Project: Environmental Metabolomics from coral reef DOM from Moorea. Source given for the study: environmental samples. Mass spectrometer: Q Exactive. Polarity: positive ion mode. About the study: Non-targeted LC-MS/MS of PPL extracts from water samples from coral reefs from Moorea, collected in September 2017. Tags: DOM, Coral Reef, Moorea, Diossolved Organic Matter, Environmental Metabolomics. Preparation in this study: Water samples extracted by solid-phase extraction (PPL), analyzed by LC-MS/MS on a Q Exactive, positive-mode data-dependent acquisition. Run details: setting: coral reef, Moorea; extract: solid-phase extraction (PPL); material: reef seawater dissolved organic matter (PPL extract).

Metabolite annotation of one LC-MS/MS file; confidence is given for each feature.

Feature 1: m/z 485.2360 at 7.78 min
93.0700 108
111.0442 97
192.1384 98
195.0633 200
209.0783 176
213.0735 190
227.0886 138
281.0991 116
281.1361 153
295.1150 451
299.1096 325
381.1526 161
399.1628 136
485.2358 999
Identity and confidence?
Likely formula C22H38O10 ([M+Na]+, ion C22H38NaO10+). Another ion of the same compound would help confirm this.
Fragment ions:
- 93.0700 C7H9+
- 111.0442 C6H7O2+
- 195.0633 C8H12NaO4+
- 209.0783 C9H14NaO4+
- 213.0735 C8H14NaO5+
- 227.0886 C9H16NaO5+
- 281.0991 C12H18NaO6+
- 281.1361 C13H22NaO5+
- 295.1150 C13H20NaO6+
- 299.1096 C12H20NaO7+
- 381.1526 C17H26NaO8+
- 399.1628 C17H28NaO9+ loss of C5H10O
- 485.2358 C22H38NaO10+ precursor

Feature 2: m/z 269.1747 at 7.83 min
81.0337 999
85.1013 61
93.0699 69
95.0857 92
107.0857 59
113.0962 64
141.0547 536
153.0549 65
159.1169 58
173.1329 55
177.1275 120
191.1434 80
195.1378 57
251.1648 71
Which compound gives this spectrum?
The ion is C15H25O4+.
Fragment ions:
- 81.0337 C5H5O+
- 85.1013 C6H13+
- 93.0699 C7H9+
- 95.0857 C7H11+
- 107.0857 C8H11+
- 113.0962 C7H13O+
- 141.0547 C7H9O3+
- 153.0549 C8H9O3+
- 159.1169 C12H15+
- 173.1329 C13H17+ loss of C2H8O4
- 177.1275 C12H17O+ loss of C3H8O3
- 191.1434 C13H19O+ loss of C2H6O3
- 195.1378 C12H19O2+ loss of C3H6O2
- 251.1648 C15H23O3+ loss of H2O

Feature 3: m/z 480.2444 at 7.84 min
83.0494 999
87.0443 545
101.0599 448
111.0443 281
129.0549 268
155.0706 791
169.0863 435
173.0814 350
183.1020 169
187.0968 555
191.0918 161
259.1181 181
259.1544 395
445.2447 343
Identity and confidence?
Likely formula C21H34O11 ([M+NH4]+, ion C21H38NO11+). Likely class: Carboxylic acids and derivatives.
Fragment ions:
- 83.0494 C5H7O+
- 87.0443 C4H7O2+
- 101.0599 C5H9O2+
- 111.0443 C6H7O2+
- 129.0549 C6H9O3+
- 155.0706 C8H11O3+
- 169.0863 C9H13O3+
- 173.0814 C8H13O4+
- 183.1020 C10H15O3+
- 187.0968 C9H15O4+
- 191.0918 C8H15O5+
- 259.1181 C12H19O6+
- 259.1544 C13H23O5+

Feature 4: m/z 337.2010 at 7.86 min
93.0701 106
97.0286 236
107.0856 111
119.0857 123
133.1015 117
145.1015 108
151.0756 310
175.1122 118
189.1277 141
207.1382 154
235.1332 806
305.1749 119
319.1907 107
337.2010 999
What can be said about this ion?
The ion is C19H29O5+.
Fragment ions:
- 93.0701 C7H9+
- 97.0286 C5H5O2+
- 107.0856 C8H11+
- 119.0857 C9H11+
- 133.1015 C10H13+
- 145.1015 C11H13+
- 151.0756 C9H11O2+
- 175.1122 C12H15O+
- 189.1277 C13H17O+
- 207.1382 C13H19O2+
- 235.1332 C14H19O3+
- 305.1749 C18H25O4+ loss of CH4O
- 319.1907 C19H27O4+ loss of H2O
- 337.2010 C19H29O5+ precursor

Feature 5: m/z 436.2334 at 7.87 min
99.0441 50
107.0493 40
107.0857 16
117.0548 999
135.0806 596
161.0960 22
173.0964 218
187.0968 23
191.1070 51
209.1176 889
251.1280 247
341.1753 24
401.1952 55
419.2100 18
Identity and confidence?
Likely formula C23H30O7 ([M+NH4]+, ion C23H34NO7+).
Fragment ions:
- 99.0441 C5H7O2+
- 117.0548 C5H9O3+
- 135.0806 C9H11O+
- 173.0964 C12H13O+
- 191.1070 C12H15O2+
- 209.1176 C12H17O3+
- 251.1280 C14H19O4+
- 401.1952 C23H29O6+ loss of H2O + NH3
Candidates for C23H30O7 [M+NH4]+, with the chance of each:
- CC(=O)OCC(O)COc1ccc(C(C)(C)c2ccc(OCC(O)CO)cc2)cc1 (in silico), p=0.20
- CC(=O)OC(CO)COc1ccc(C(C)(C)c2ccc(OCC(O)CO)cc2)cc1 (in silico), p=0.04
- other, p=0.76

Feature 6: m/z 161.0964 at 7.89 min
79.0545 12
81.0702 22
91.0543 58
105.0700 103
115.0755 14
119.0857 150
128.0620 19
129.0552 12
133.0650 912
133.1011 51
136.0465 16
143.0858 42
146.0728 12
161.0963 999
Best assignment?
The ion is C11H13O+.
Fragment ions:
- 91.0543 C7H7+ loss of C4H6O
- 105.0700 C8H9+ loss of C3H4O
- 119.0857 C9H11+ loss of C2H2O
- 133.0650 C9H9O+ loss of C2H4
- 133.1011 C10H13+ loss of CO
- 143.0858 C11H11+ loss of H2O
- 161.0963 C11H13O+ precursor

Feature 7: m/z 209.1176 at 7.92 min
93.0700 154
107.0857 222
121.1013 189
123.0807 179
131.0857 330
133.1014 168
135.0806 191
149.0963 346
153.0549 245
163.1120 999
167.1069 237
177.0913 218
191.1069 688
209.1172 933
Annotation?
The ion is C12H17O3+.
Fragment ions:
- 93.0700 C7H9+
- 107.0857 C8H11+
- 121.1013 C9H13+ loss of C3H4O3
- 123.0807 C8H11O+ loss of C4H6O2
- 131.0857 C10H11+ loss of C2H6O3
- 133.1014 C10H13+ loss of C2H4O3
- 135.0806 C9H11O+ loss of C3H6O2
- 149.0963 C10H13O+ loss of C2H4O2
- 153.0549 C8H9O3+ loss of C4H8
- 163.1120 C11H15O+ loss of CH2O2
- 167.1069 C10H15O2+ loss of C2H2O
- 177.0913 C11H13O2+ loss of CH4O
- 191.1069 C12H15O2+ loss of H2O
- 209.1172 C12H17O3+ precursor

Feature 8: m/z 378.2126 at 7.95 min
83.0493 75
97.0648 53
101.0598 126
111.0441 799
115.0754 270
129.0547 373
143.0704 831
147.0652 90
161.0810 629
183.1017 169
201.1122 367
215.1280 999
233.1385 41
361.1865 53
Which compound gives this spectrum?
Likely formula C17H28O8 ([M+NH4]+, ion C17H32NO8+). Likely class: Carboxylic acids and derivatives.
Fragment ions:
- 83.0493 C5H7O+
- 97.0648 C6H9O+
- 101.0598 C5H9O2+
- 111.0441 C6H7O2+
- 115.0754 C6H11O2+
- 129.0547 C6H9O3+
- 143.0704 C7H11O3+
- 147.0652 C6H11O4+
- 161.0810 C7H13O4+
- 183.1017 C10H15O3+
- 201.1122 C10H17O4+
- 215.1280 C11H19O4+
- 233.1385 C11H21O5+
- 361.1865 C17H29O8+ loss of NH3
Candidates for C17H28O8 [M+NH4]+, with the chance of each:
- COC(=O)CCCCC(=O)OCCCCOC(=O)CCCCC(=O)O (in silico), p=0.07
- O=C(O)CCCCCC(=O)OCCCCOC(=O)CCCCC(=O)O (in silico), p=0.04
- other, p=0.89

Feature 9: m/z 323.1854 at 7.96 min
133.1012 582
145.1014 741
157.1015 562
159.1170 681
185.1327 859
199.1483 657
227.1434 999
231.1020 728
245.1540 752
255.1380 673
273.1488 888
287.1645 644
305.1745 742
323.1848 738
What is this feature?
Likely formula C18H26O5 ([M+H]+, ion C18H27O5+).
Fragment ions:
- 133.1012 C10H13+
- 145.1014 C11H13+
- 157.1015 C12H13+
- 159.1170 C12H15+
- 185.1327 C14H17+
- 199.1483 C15H19+
- 227.1434 C16H19O+ loss of C2H8O4
- 245.1540 C16H21O2+ loss of C2H6O3
- 255.1380 C17H19O2+ loss of CH8O3
- 273.1488 C17H21O3+ loss of CH6O2
- 287.1645 C18H23O3+ loss of 2 H2O
- 305.1745 C18H25O4+ loss of H2O
- 323.1848 C18H27O5+ precursor

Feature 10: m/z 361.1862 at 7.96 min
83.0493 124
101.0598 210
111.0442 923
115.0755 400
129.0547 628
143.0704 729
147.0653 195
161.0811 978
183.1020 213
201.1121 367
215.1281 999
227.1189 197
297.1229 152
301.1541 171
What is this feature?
Likely formula C17H28O8 ([M+H]+, ion C17H29O8+).
Fragment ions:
- 83.0493 C5H7O+
- 101.0598 C5H9O2+
- 111.0442 C6H7O2+
- 115.0755 C6H11O2+
- 129.0547 C6H9O3+
- 143.0704 C7H11O3+
- 147.0653 C6H11O4+
- 161.0811 C7H13O4+
- 183.1020 C10H15O3+
- 201.1121 C10H17O4+
- 215.1281 C11H19O4+

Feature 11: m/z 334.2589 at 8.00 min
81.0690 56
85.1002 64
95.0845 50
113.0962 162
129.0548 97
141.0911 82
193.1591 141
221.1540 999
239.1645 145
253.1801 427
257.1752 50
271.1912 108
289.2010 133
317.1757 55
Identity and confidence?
Likely formula C17H32O5 ([M+NH4]+, ion C17H36NO5+).
Fragment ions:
- 81.0690 C6H9+
- 113.0962 C7H13O+
- 129.0548 C6H9O3+
- 141.0911 C8H13O2+
- 221.1540 C14H21O2+
- 239.1645 C14H23O3+ loss of C3H13NO2
- 253.1801 C15H25O3+ loss of C2H11NO2
- 257.1752 C14H25O4+ loss of C3H11NO
- 271.1912 C15H27O4+ loss of C2H9NO
- 289.2010 C15H29O5+ loss of C2H7N

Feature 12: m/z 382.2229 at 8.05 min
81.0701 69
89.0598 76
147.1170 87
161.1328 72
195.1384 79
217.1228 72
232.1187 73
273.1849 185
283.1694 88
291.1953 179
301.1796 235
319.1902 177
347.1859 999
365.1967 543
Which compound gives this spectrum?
Likely formula C20H28O6 ([M+NH4]+, ion C20H32NO6+).
Fragment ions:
- 81.0701 C6H9+
- 89.0598 C4H9O2+
- 147.1170 C11H15+
- 161.1328 C12H17+
- 195.1384 C12H19O2+
- 217.1228 C14H17O2+
- 232.1187 C10H18NO5+
- 273.1849 C18H25O2+
- 283.1694 C19H23O2+ loss of CH9NO4
- 291.1953 C18H27O3+ loss of C2H5NO3
- 301.1796 C19H25O3+ loss of CH7NO3
- 319.1902 C19H27O4+ loss of CH5NO2
- 347.1859 C20H27O5+ loss of H2O + NH3
- 365.1967 C20H29O6+ loss of NH3

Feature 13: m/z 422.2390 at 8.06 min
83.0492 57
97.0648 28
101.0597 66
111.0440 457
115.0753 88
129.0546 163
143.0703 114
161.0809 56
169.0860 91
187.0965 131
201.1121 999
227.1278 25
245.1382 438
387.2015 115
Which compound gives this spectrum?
Likely formula C19H32O9 ([M+NH4]+, ion C19H36NO9+).
Fragment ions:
- 83.0492 C5H7O+
- 101.0597 C5H9O2+
- 111.0440 C6H7O2+
- 115.0753 C6H11O2+
- 129.0546 C6H9O3+
- 143.0703 C7H11O3+
- 161.0809 C7H13O4+
- 169.0860 C9H13O3+
- 187.0965 C9H15O4+
- 201.1121 C10H17O4+
- 245.1382 C12H21O5+
- 387.2015 C19H31O8+ loss of H2O + NH3

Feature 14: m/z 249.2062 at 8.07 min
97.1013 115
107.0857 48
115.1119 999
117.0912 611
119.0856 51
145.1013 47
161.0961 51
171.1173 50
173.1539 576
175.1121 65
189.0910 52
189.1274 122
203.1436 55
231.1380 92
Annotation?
Likely formula C13H28O4 ([M+H]+, ion C13H29O4+). Likely class: Organooxygen compounds.
Fragment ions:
- 97.1013 C7H13+
- 107.0857 C8H11+
- 115.1119 C7H15O+
- 117.0912 C6H13O2+
- 119.0856 C9H11+
- 173.1539 C10H21O2+ loss of C3H8O2

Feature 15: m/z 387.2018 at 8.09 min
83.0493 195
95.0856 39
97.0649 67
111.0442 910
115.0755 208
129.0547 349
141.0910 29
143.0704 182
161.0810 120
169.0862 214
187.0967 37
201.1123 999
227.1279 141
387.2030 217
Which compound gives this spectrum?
Best ion formula, uncertain: C19H31O8+.
Fragment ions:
- 83.0493 C5H7O+
- 97.0649 C6H9O+
- 111.0442 C6H7O2+
- 115.0755 C6H11O2+
- 129.0547 C6H9O3+
- 143.0704 C7H11O3+
- 161.0810 C7H13O4+
- 169.0862 C9H13O3+
- 201.1123 C10H17O4+
- 227.1279 C12H19O4+
- 387.2030 C19H31O8+ precursor

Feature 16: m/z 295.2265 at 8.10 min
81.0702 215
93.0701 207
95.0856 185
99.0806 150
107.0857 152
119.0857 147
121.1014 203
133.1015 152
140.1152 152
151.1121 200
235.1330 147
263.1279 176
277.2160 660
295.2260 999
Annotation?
Best ion formula, uncertain: C18H31O3+.
Fragment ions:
- 81.0702 C6H9+
- 93.0701 C7H9+
- 95.0856 C7H11+
- 99.0806 C6H11O+
- 107.0857 C8H11+
- 119.0857 C9H11+
- 121.1014 C9H13+
- 133.1015 C10H13+
- 151.1121 C10H15O+
- 277.2160 C18H29O2+ loss of H2O
- 295.2260 C18H31O3+ precursor

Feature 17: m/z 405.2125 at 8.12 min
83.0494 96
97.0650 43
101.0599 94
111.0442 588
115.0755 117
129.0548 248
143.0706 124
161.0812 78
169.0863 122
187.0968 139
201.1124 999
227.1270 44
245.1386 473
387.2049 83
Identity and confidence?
Likely formula C19H32O9 ([M+H]+, ion C19H33O9+).
Fragment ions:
- 83.0494 C5H7O+
- 97.0650 C6H9O+
- 101.0599 C5H9O2+
- 111.0442 C6H7O2+
- 115.0755 C6H11O2+
- 129.0548 C6H9O3+
- 143.0706 C7H11O3+
- 161.0812 C7H13O4+
- 169.0863 C9H13O3+
- 187.0968 C9H15O4+
- 201.1124 C10H17O4+
- 245.1386 C12H21O5+

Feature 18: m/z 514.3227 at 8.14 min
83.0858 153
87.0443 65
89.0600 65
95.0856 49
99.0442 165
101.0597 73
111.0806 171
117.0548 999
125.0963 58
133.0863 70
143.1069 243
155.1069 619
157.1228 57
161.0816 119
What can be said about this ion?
Likely formula C23H44O11 ([M+NH4]+, ion C23H48NO11+).
Fragment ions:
- 83.0858 C6H11+
- 87.0443 C4H7O2+
- 89.0600 C4H9O2+
- 95.0856 C7H11+
- 99.0442 C5H7O2+
- 101.0597 C5H9O2+
- 111.0806 C7H11O+
- 117.0548 C5H9O3+
- 125.0963 C8H13O+
- 133.0863 C6H13O3+
- 143.1069 C8H15O2+
- 155.1069 C9H15O2+
- 157.1228 C9H17O2+
- 161.0816 C7H13O4+

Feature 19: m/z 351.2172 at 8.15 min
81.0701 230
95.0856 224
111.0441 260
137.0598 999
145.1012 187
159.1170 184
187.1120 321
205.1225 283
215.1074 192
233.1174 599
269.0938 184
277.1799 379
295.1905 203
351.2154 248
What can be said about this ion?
The ion is C20H31O5+.
Fragment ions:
- 81.0701 C6H9+
- 95.0856 C7H11+
- 111.0441 C6H7O2+
- 137.0598 C8H9O2+
- 145.1012 C11H13+
- 159.1170 C12H15+
- 187.1120 C13H15O+
- 205.1225 C13H17O2+
- 233.1174 C14H17O3+
- 277.1799 C17H25O3+ loss of C3H6O2
- 295.1905 C17H27O4+ loss of C3H4O
- 351.2154 C20H31O5+ precursor

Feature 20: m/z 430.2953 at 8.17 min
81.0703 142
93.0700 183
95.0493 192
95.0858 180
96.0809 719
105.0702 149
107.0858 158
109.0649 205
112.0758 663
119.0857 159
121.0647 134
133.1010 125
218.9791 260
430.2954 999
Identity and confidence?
The ion is C26H40NO4+.
Fragment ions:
- 81.0703 C6H9+
- 93.0700 C7H9+
- 95.0493 C6H7O+
- 95.0858 C7H11+
- 96.0809 C6H10N+
- 105.0702 C8H9+
- 107.0858 C8H11+
- 109.0649 C7H9O+
- 112.0758 C6H10NO+
- 119.0857 C9H11+
- 121.0647 C8H9O+
- 133.1010 C10H13+
- 430.2954 C26H40NO4+ precursor

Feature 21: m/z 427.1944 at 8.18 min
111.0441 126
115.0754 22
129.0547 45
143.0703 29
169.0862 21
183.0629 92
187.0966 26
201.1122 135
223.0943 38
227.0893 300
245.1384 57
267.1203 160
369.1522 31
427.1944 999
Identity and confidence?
Likely formula C19H32O9 ([M+Na]+, ion C19H32NaO9+).
Fragment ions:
- 111.0441 C6H7O2+
- 115.0754 C6H11O2+
- 129.0547 C6H9O3+
- 143.0703 C7H11O3+
- 169.0862 C9H13O3+
- 183.0629 C7H12NaO4+
- 187.0966 C9H15O4+
- 201.1122 C10H17O4+
- 223.0943 C10H16NaO4+
- 227.0893 C9H16NaO5+
- 245.1384 C12H21O5+
- 267.1203 C12H20NaO5+
- 369.1522 C16H26NaO8+ loss of C3H6O
- 427.1944 C19H32NaO9+ precursor

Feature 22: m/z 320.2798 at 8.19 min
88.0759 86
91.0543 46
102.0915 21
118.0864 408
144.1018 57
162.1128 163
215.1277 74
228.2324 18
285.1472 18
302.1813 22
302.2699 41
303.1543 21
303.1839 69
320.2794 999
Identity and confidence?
The ion is C17H38NO4+.
Fragment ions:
- 88.0759 C4H10NO+
- 91.0543 C7H7+
- 102.0915 C5H12NO+
- 118.0864 C5H12NO2+
- 144.1018 C7H14NO2+
- 162.1128 C7H16NO3+
- 228.2324 C14H30NO+ loss of C3H8O3
- 302.2699 C17H36NO3+ loss of H2O
- 320.2794 C17H38NO4+ precursor

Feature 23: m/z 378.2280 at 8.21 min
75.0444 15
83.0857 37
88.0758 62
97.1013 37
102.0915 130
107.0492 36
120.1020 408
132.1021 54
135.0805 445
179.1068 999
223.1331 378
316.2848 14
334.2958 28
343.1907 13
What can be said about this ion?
The ion is C21H32NO5+. Likely class: Benzene and substituted derivatives.
Fragment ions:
- 135.0805 C9H11O+
- 179.1068 C11H15O2+
- 223.1331 C13H19O3+

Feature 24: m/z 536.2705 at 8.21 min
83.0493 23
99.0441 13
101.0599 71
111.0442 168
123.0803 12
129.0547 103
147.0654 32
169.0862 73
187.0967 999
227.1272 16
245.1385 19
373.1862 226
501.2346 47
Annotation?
Likely formula C24H38O12 ([M+NH4]+, ion C24H42NO12+). Likely class: Carboxylic acids and derivatives.
Fragment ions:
- 101.0599 C5H9O2+
- 111.0442 C6H7O2+
- 129.0547 C6H9O3+
- 169.0862 C9H13O3+
- 187.0967 C9H15O4+
- 373.1862 C18H29O8+
- 501.2346 C24H37O11+ loss of H2O + NH3

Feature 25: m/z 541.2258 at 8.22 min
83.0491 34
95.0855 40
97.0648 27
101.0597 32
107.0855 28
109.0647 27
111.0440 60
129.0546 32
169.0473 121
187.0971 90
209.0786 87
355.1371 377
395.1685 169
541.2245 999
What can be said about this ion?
Likely formula C24H38O12 ([M+Na]+, ion C24H38NaO12+). Likely class: Carboxylic acids and derivatives.
Fragment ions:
- 83.0491 C5H7O+
- 95.0855 C7H11+
- 97.0648 C6H9O+
- 101.0597 C5H9O2+
- 107.0855 C8H11+
- 109.0647 C7H9O+
- 111.0440 C6H7O2+
- 129.0546 C6H9O3+
- 169.0473 C6H10NaO4+
- 187.0971 C9H15O4+
- 209.0786 C9H14NaO4+
- 355.1371 C15H24NaO8+
- 395.1685 C18H28NaO8+
- 541.2245 C24H38NaO12+ precursor

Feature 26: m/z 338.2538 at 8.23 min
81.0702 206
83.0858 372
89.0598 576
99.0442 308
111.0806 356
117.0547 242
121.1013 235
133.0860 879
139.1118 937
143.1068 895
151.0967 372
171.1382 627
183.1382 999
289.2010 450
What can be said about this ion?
Likely formula C16H32O6 ([M+NH4]+, ion C16H36NO6+). Likely class: Fatty Acyls.
Fragment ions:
- 81.0702 C6H9+
- 83.0858 C6H11+
- 89.0598 C4H9O2+
- 99.0442 C5H7O2+
- 111.0806 C7H11O+
- 117.0547 C5H9O3+
- 121.1013 C9H13+
- 133.0860 C6H13O3+
- 139.1118 C9H15O+
- 143.1068 C8H15O2+
- 151.0967 C6H15O4+
- 171.1382 C10H19O2+
- 183.1382 C11H19O2+
- 289.2010 C15H29O5+ loss of CH7NO

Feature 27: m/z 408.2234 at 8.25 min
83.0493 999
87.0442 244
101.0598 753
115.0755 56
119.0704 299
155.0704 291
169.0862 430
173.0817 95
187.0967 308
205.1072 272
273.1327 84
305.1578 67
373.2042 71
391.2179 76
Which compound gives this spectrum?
Likely formula C18H30O9 ([M+NH4]+, ion C18H34NO9+). Likely class: Carboxylic acids and derivatives.
Fragment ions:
- 83.0493 C5H7O+
- 87.0442 C4H7O2+
- 101.0598 C5H9O2+
- 115.0755 C6H11O2+
- 119.0704 C5H11O3+
- 155.0704 C8H11O3+
- 169.0862 C9H13O3+
- 173.0817 C8H13O4+
- 187.0967 C9H15O4+
- 205.1072 C9H17O5+
- 273.1327 C13H21O6+

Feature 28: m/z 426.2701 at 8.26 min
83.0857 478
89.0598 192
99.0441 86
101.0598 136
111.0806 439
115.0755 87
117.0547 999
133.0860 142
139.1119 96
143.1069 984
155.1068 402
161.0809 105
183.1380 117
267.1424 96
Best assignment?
Likely formula C19H36O9 ([M+NH4]+, ion C19H40NO9+).
Fragment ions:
- 83.0857 C6H11+
- 89.0598 C4H9O2+
- 99.0441 C5H7O2+
- 101.0598 C5H9O2+
- 111.0806 C7H11O+
- 115.0755 C6H11O2+
- 117.0547 C5H9O3+
- 133.0860 C6H13O3+
- 139.1119 C9H15O+
- 143.1069 C8H15O2+
- 155.1068 C9H15O2+
- 161.0809 C7H13O4+
- 183.1380 C11H19O2+

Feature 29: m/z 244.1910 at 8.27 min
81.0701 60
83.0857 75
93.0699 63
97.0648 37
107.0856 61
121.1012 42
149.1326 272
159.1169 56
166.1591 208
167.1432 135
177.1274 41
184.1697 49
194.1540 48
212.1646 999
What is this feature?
Likely formula C13H25NO3 ([M+H]+, ion C13H26NO3+). Likely class: Fatty Acyls.
Fragment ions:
- 81.0701 C6H9+
- 83.0857 C6H11+
- 93.0699 C7H9+
- 107.0856 C8H11+
- 121.1012 C9H13+
- 149.1326 C11H17+ loss of C2H9NO3
- 159.1169 C12H15+ loss of CH11NO3
- 166.1591 C11H20N+ loss of C2H6O3
- 167.1432 C11H19O+ loss of C2H7NO2
- 177.1274 C12H17O+ loss of CH9NO2
- 184.1697 C11H22NO+ loss of C2H4O2
- 194.1540 C12H20NO+ loss of CH6O2
- 212.1646 C12H22NO2+ loss of CH4O

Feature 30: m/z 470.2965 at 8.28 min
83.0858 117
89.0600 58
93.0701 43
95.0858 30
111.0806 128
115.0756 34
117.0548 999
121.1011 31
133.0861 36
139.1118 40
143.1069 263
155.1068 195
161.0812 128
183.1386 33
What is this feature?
Likely formula C21H40O10 ([M+NH4]+, ion C21H44NO10+).
Fragment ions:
- 83.0858 C6H11+
- 89.0600 C4H9O2+
- 93.0701 C7H9+
- 111.0806 C7H11O+
- 117.0548 C5H9O3+
- 143.1069 C8H15O2+
- 155.1068 C9H15O2+
- 161.0812 C7H13O4+
Candidates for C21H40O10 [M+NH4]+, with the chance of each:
- COC(=O)CCCCCCOCCOCCOCCOCCOCCOCC(=O)OC (in silico), p=0.10
- other, p=0.90

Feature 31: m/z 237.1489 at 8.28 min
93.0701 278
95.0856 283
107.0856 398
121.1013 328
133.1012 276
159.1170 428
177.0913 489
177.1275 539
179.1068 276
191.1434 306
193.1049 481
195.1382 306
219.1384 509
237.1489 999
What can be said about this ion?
Likely formula C14H20O3 ([M+H]+, ion C14H21O3+).
Fragment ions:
- 93.0701 C7H9+
- 95.0856 C7H11+
- 107.0856 C8H11+
- 121.1013 C9H13+
- 133.1012 C10H13+
- 159.1170 C12H15+ loss of C2H6O3
- 177.0913 C11H13O2+ loss of C3H8O
- 177.1275 C12H17O+ loss of C2H4O2
- 179.1068 C11H15O2+ loss of C3H6O
- 191.1434 C13H19O+ loss of CH2O2
- 195.1382 C12H19O2+ loss of C2H2O
- 219.1384 C14H19O2+ loss of H2O
- 237.1489 C14H21O3+ precursor
Candidates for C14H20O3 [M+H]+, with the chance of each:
- CC(=O)C=C(C)C12OOC(C=C1C)CC2(C)C, p=0.09
- foedanolide, CCCCC1C(=O)C(C)=C(C)C12CCC(=O)O2, p=0.04
- other, p=0.87

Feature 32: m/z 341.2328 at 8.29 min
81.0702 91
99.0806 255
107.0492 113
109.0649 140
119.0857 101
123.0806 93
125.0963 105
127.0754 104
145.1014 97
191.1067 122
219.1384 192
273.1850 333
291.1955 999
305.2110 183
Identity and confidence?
Likely formula C19H32O5 ([M+H]+, ion C19H33O5+).
Fragment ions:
- 81.0702 C6H9+
- 99.0806 C6H11O+
- 107.0492 C7H7O+
- 109.0649 C7H9O+
- 119.0857 C9H11+
- 123.0806 C8H11O+
- 125.0963 C8H13O+
- 127.0754 C7H11O2+
- 145.1014 C11H13+
- 273.1850 C18H25O2+ loss of CH8O3
- 291.1955 C18H27O3+ loss of CH6O2
- 305.2110 C19H29O3+ loss of 2 H2O

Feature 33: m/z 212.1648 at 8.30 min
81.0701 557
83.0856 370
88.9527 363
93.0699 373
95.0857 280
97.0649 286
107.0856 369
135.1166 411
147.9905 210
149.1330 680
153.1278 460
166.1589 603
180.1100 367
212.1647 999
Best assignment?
The ion is C12H22NO2+.
Fragment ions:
- 81.0701 C6H9+
- 83.0856 C6H11+
- 93.0699 C7H9+
- 95.0857 C7H11+
- 97.0649 C6H9O+
- 107.0856 C8H11+
- 135.1166 C10H15+ loss of C2H7NO2
- 149.1330 C11H17+ loss of CH5NO2
- 153.1278 C10H17O+ loss of C2H5NO
- 166.1589 C11H20N+ loss of CH2O2
- 212.1647 C12H22NO2+ precursor
